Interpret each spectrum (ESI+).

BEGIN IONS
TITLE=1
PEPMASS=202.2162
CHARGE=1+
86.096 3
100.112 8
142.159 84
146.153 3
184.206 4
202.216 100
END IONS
Ion formula C12H28NO+; adduct and structure open. (p = 1.00). Retention time: 385 s. Energy setting: 32.
Peak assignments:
100.112: C6H14N+
142.159: C9H20N+ loss of C3H8O
184.206: C12H26N+ loss of H2O
202.216: C12H28NO+ precursor

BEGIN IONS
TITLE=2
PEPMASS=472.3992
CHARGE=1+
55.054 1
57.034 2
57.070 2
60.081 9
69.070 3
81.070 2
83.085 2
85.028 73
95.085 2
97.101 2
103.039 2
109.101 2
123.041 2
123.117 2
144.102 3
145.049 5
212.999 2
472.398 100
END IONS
CAR 20:0;O, C27H53NO5, [M+H]+; acylcarnitine by its class-specific fragments. Retention time: 383 s. Energy setting: 32.
Peak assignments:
60.081: C3H10N+
69.070: C5H9+
85.028: C4H5O2+
144.102: C7H14NO2+
145.049: C6H9O4+
472.398: C27H54NO5+ precursor

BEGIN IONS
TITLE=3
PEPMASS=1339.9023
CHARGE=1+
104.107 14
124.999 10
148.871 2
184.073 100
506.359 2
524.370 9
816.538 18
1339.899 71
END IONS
Unassigned. Retention time: 382 s. Energy setting: 32.

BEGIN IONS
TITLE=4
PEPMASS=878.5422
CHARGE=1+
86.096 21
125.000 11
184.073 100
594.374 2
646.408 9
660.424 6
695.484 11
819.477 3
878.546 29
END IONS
Not annotated. Retention time: 393 s. Energy setting: 32.

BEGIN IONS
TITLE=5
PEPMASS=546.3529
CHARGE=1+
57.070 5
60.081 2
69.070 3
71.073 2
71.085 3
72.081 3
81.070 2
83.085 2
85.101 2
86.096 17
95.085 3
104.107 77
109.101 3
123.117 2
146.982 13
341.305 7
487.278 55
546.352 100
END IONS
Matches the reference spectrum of LPC 18:0: C26H54NO7P, ion [M+Na]+. The spectrum gives chain length, not branching or attachment site. Belongs to lysophosphatidylcholine. Retention time: 400 s. Energy setting: 32.
Peak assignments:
81.070: C6H9+
85.101: C6H13+
86.096: C5H12N+
95.085: C7H11+
104.107: C5H14NO+
109.101: C8H13+
146.982: C2H5NaO4P+
341.305: C21H41O3+
487.278: C23H45NaO7P+ loss of C3H9N
546.352: C26H54NNaO7P+ precursor

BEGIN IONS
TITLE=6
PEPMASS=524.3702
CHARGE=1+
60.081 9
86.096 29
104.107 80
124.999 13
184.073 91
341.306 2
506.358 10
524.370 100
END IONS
LPC 18:0, C26H54NO7P, [M+H]+; lysophosphatidylcholine by its class-specific fragments. Retention time: 383 s. Energy setting: 32.
Peak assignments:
60.081: C3H10N+
86.096: C5H12N+
104.107: C5H14NO+
124.999: C2H6O4P+
184.073: C5H15NO4P+
506.358: C26H53NO6P+ loss of H2O
524.370: C26H55NO7P+ precursor

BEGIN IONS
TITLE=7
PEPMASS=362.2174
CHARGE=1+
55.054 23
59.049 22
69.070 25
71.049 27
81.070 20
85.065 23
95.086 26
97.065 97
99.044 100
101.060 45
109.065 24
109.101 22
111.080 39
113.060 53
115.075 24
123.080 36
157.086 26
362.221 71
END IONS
Unassigned. Retention time: 395 s. Energy setting: 32.

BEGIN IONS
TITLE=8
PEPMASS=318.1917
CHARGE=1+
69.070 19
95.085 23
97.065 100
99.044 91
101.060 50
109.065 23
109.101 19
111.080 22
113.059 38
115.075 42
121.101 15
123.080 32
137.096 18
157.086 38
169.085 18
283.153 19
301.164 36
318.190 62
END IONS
Ion formula C15H28NO6+; adduct and structure open. (p = 0.98). Retention time: 395 s. Energy setting: 32.
Peak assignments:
69.070: C5H9+
95.085: C7H11+
97.065: C6H9O+
99.044: C5H7O2+
101.060: C5H9O2+
109.065: C7H9O+
109.101: C8H13+
111.080: C7H11O+
113.059: C6H9O2+
115.075: C6H11O2+
137.096: C9H13O+
157.086: C8H13O3+
169.085: C9H13O3+
283.153: C15H23O5+ loss of H2O + NH3
301.164: C15H25O6+ loss of NH3
318.190: C15H28NO6+ precursor

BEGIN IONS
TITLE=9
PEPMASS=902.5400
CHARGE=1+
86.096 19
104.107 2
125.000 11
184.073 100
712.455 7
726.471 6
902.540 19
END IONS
Unknown. Retention time: 382 s. Energy setting: 32.

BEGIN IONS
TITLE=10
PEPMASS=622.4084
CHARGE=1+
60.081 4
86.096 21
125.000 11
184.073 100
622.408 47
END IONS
C31H61NO9P+; most likely C31H61NO9P as [M]+. No structure assigned. Class: Glycerophospholipids. (p = 0.96). Retention time: 378 s. Energy setting: 32.
Peak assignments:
60.081: C3H10N+
86.096: C5H12N+
125.000: C2H6O4P+
184.073: C5H15NO4P+
622.408: C31H61NO9P+ precursor

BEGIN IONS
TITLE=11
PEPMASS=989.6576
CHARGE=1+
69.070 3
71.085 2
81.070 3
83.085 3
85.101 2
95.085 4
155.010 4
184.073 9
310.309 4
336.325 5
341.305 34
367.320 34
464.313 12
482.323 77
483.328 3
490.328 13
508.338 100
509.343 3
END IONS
No confident match or formula. Retention time: 389 s. Energy setting: 32.

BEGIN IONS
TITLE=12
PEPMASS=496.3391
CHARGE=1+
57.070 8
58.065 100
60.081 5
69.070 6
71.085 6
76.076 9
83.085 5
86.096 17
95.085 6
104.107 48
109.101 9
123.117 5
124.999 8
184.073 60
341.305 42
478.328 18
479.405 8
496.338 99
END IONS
Lipid: LPC 16:0 (C24H50NO7P, [M+H]+). Retention time: 386 s. Energy setting: 32.
Peak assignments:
57.070: C4H9+
58.065: C3H8N+
60.081: C3H10N+
69.070: C5H9+
71.085: C5H11+
76.076: C3H10NO+
83.085: C6H11+
86.096: C5H12N+
95.085: C7H11+
104.107: C5H14NO+
109.101: C8H13+
124.999: C2H6O4P+
184.073: C5H15NO4P+
341.305: C21H41O3+
478.328: C24H49NO6P+ loss of H2O
496.338: C24H51NO7P+ precursor

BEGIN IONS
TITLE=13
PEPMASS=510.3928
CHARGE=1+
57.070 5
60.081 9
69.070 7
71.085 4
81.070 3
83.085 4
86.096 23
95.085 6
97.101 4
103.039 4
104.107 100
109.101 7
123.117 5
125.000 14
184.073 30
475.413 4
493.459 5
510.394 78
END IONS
C26H56NO6P, [M+H]+: LPC O-18:0 or an isomer (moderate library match). Class: ether lysophosphatidylcholine. Retention time: 397 s. Energy setting: 32.
Peak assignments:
57.070: C4H9+
60.081: C3H10N+
71.085: C5H11+
86.096: C5H12N+
104.107: C5H14NO+
125.000: C2H6O4P+
184.073: C5H15NO4P+
510.394: C26H57NO6P+ precursor

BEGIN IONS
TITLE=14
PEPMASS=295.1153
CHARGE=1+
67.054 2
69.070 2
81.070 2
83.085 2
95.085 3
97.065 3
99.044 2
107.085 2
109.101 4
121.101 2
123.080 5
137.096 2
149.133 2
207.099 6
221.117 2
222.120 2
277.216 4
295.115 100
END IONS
C13H20NaO6+; most likely C13H20O6 as [M+Na]+. No structure assigned. (p = 0.94). Retention time: 383 s. Energy setting: 32.
Peak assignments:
67.054: C5H7+
69.070: C5H9+
81.070: C6H9+
83.085: C6H11+
95.085: C7H11+
97.065: C6H9O+
99.044: C5H7O2+
107.085: C8H11+
109.101: C8H13+
137.096: C9H13O+
149.133: C11H17+
207.099: C10H16NaO3+ loss of C3H4O3
221.117: C13H17O3+ loss of H3NaO3
295.115: C13H20NaO6+ precursor

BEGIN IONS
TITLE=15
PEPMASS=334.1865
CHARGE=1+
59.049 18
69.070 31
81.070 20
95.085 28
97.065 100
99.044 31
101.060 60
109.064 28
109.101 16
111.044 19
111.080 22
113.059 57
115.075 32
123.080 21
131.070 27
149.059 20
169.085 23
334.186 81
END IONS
C15H28NO7+; most likely C15H24O7 as [M+NH4]+. No structure assigned. (p = 0.90). Retention time: 401 s. Energy setting: 32.
Peak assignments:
59.049: C3H7O+
69.070: C5H9+
81.070: C6H9+
95.085: C7H11+
97.065: C6H9O+
99.044: C5H7O2+
101.060: C5H9O2+
109.064: C7H9O+
109.101: C8H13+
111.044: C6H7O2+
111.080: C7H11O+
113.059: C6H9O2+
115.075: C6H11O2+
131.070: C6H11O3+
149.059: C9H9O2+
169.085: C9H13O3+
334.186: C15H28NO7+ precursor

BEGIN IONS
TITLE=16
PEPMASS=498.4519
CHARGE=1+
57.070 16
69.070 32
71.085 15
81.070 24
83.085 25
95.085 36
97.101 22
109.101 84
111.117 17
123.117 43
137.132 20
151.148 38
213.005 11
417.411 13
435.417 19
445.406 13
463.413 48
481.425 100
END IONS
Ion formula C30H60NO4+; adduct and structure open. (p = 0.98). Retention time: 399 s. Energy setting: 32.
Peak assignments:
57.070: C4H9+
69.070: C5H9+
71.085: C5H11+
81.070: C6H9+
83.085: C6H11+
95.085: C7H11+
97.101: C7H13+
109.101: C8H13+
111.117: C8H15+
137.132: C10H17+
151.148: C11H19+
417.411: C29H53O+ loss of CH7NO3
435.417: C29H55O2+ loss of CH5NO2
445.406: C30H53O2+ loss of 2 H2O + NH3
463.413: C30H55O3+ loss of H2O + NH3
481.425: C30H57O4+ loss of NH3

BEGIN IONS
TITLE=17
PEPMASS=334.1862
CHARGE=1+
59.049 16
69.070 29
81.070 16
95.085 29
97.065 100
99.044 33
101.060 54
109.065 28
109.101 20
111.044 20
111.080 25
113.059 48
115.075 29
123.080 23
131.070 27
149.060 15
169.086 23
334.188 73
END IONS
C15H28NO7+; most likely C15H24O7 as [M+NH4]+. No structure assigned. (p = 0.90). Retention time: 392 s. Energy setting: 32.
Peak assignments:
59.049: C3H7O+
69.070: C5H9+
81.070: C6H9+
95.085: C7H11+
97.065: C6H9O+
99.044: C5H7O2+
101.060: C5H9O2+
109.065: C7H9O+
109.101: C8H13+
111.044: C6H7O2+
111.080: C7H11O+
113.059: C6H9O2+
115.075: C6H11O2+
131.070: C6H11O3+
149.060: C9H9O2+
169.086: C9H13O3+
334.188: C15H28NO7+ precursor

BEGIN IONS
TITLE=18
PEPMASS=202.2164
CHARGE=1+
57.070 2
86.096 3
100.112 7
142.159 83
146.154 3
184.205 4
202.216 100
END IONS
C12H28NO+; most likely C12H27NO as [M+H]+. No structure assigned. Class: Organonitrogen compounds. (p = 0.97). Retention time: 393 s. Energy setting: 32.
Possible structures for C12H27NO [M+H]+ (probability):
4-(dibutylamino)butan-2-ol, CCCCN(CCCC)CCC(C)O (in silico), p=16%
other, p=84%
Peak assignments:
100.112: C6H14N+
142.159: C9H20N+ loss of C3H8O
184.205: C12H26N+ loss of H2O
202.216: C12H28NO+ precursor

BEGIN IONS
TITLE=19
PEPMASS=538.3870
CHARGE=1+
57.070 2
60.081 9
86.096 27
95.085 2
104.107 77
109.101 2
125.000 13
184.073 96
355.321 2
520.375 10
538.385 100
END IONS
Level 3: LPC 19:0 | C27H56NO7P | [M+H]+. Retention time: 399 s. Energy setting: 32.
Peak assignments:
60.081: C3H10N+
86.096: C5H12N+
104.107: C5H14NO+
125.000: C2H6O4P+
184.073: C5H15NO4P+
520.375: C27H55NO6P+ loss of H2O
538.385: C27H57NO7P+ precursor

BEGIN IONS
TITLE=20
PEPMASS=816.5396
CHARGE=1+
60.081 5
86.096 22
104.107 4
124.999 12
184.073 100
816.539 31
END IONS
Unknown. Retention time: 379 s. Energy setting: 32.

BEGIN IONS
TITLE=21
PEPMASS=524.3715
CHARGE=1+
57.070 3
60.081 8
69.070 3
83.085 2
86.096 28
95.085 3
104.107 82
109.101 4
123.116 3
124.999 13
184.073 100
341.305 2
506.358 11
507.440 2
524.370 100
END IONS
Fragments are those of a lysophosphatidylcholine. Mass fits LPC 18:0, C26H54NO7P, as [M+H]+. Branching and the place of the chain on the backbone are not determined. Retention time: 400 s. Energy setting: 32.
Peak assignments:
60.081: C3H10N+
86.096: C5H12N+
104.107: C5H14NO+
124.999: C2H6O4P+
184.073: C5H15NO4P+
506.358: C26H53NO6P+ loss of H2O
524.370: C26H55NO7P+ precursor

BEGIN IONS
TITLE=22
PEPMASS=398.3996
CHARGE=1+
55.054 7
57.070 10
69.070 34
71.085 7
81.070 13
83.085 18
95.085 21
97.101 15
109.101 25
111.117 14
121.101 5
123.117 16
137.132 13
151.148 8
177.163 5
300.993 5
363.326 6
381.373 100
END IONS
C25H52NO2+; most likely C25H48O2 as [M+NH4]+. No structure assigned. (p = 0.77). Retention time: 400 s. Energy setting: 32.
Peak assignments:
55.054: C4H7+
57.070: C4H9+
69.070: C5H9+
71.085: C5H11+
81.070: C6H9+
83.085: C6H11+
95.085: C7H11+
97.101: C7H13+
109.101: C8H13+
111.117: C8H15+
137.132: C10H17+
151.148: C11H19+
177.163: C13H21+
381.373: C25H49O2+ loss of NH3

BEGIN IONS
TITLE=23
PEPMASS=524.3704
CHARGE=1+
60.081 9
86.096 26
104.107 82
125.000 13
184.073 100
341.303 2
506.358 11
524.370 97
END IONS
[M+H]+ of LPC 18:0, C26H54NO7P (rule-based lipid annotation). Retention time: 391 s. Energy setting: 32.
Peak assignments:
60.081: C3H10N+
86.096: C5H12N+
104.107: C5H14NO+
125.000: C2H6O4P+
184.073: C5H15NO4P+
506.358: C26H53NO6P+ loss of H2O
524.370: C26H55NO7P+ precursor

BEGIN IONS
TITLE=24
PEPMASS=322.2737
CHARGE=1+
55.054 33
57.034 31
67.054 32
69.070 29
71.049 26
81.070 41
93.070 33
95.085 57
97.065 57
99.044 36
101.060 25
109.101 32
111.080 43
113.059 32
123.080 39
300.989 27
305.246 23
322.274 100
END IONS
Ion formula C20H36NO2+; adduct and structure open. (p = 0.97). Retention time: 381 s. Energy setting: 32.
Peak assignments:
55.054: C4H7+
57.034: C3H5O+
67.054: C5H7+
69.070: C5H9+
71.049: C4H7O+
81.070: C6H9+
93.070: C7H9+
95.085: C7H11+
97.065: C6H9O+
99.044: C5H7O2+
101.060: C5H9O2+
109.101: C8H13+
111.080: C7H11O+
113.059: C6H9O2+
305.246: C20H33O2+ loss of NH3
322.274: C20H36NO2+ precursor

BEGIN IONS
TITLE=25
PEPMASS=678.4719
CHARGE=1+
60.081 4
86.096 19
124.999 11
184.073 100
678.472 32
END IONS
Ion formula C35H69NO9P+; adduct and structure open. Class: Glycerophospholipids. (p = 0.98). Retention time: 383 s. Energy setting: 32.
Peak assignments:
60.081: C3H10N+
86.096: C5H12N+
124.999: C2H6O4P+
184.073: C5H15NO4P+
678.472: C35H69NO9P+ precursor

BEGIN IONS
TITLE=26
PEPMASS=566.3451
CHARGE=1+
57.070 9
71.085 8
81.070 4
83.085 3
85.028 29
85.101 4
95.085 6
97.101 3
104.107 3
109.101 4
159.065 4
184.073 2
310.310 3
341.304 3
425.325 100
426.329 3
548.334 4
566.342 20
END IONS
Ion formula C27H53NO9P+; adduct and structure open. Class: Glycerophospholipids. (p = 0.96). Retention time: 382 s. Energy setting: 32.
Peak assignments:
57.070: C4H9+
71.085: C5H11+
85.028: C4H5O2+
85.101: C6H13+
95.085: C7H11+
109.101: C8H13+
425.325: C25H45O5+
548.334: C27H51NO8P+ loss of H2O
566.342: C27H53NO9P+ precursor

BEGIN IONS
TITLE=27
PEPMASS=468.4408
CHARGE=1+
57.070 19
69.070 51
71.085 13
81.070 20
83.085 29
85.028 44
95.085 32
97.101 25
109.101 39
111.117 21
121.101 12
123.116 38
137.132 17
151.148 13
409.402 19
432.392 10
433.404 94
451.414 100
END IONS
Ion formula C29H58NO3+; adduct and structure open. (p = 1.00). Retention time: 395 s. Energy setting: 32.
Peak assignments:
57.070: C4H9+
69.070: C5H9+
71.085: C5H11+
81.070: C6H9+
83.085: C6H11+
85.028: C4H5O2+
95.085: C7H11+
97.101: C7H13+
109.101: C8H13+
111.117: C8H15+
137.132: C10H17+
151.148: C11H19+
409.402: C27H53O2+ loss of C2H5NO
433.404: C29H53O2+ loss of H2O + NH3
451.414: C29H55O3+ loss of NH3

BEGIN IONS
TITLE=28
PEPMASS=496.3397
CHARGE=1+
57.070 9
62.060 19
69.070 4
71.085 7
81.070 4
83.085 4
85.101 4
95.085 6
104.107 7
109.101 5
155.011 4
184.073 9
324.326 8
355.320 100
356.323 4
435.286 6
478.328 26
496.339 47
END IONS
Ion formula C24H51NO7P+; adduct and structure open. Class: Glycerophospholipids. (p = 1.00). Retention time: 401 s. Energy setting: 32.
Peak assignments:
57.070: C4H9+
62.060: C2H8NO+
71.085: C5H11+
81.070: C6H9+
85.101: C6H13+
95.085: C7H11+
104.107: C5H14NO+
109.101: C8H13+
184.073: C5H15NO4P+
324.326: C21H42NO+
355.320: C22H43O3+
435.286: C22H44O6P+ loss of C2H7NO
478.328: C24H49NO6P+ loss of H2O
496.339: C24H51NO7P+ precursor

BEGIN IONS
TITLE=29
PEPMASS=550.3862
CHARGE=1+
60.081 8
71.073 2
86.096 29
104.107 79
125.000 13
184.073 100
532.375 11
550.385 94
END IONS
lysophosphatidylcholine; LPC 20:1; C28H56NO7P; [M+H]+. Retention time: 388 s. Energy setting: 32.
Peak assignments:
60.081: C3H10N+
86.096: C5H12N+
104.107: C5H14NO+
125.000: C2H6O4P+
184.073: C5H15NO4P+
532.375: C28H55NO6P+ loss of H2O
550.385: C28H57NO7P+ precursor

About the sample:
Source: Mus musculus
Acquired on: Thermo Q Exactive HF hybrid Orbitrap
Material: liver
Medium: standard chow diet
Study: Untargeted lipidomics of WT and Cyp2c44(-/-) mice liver.
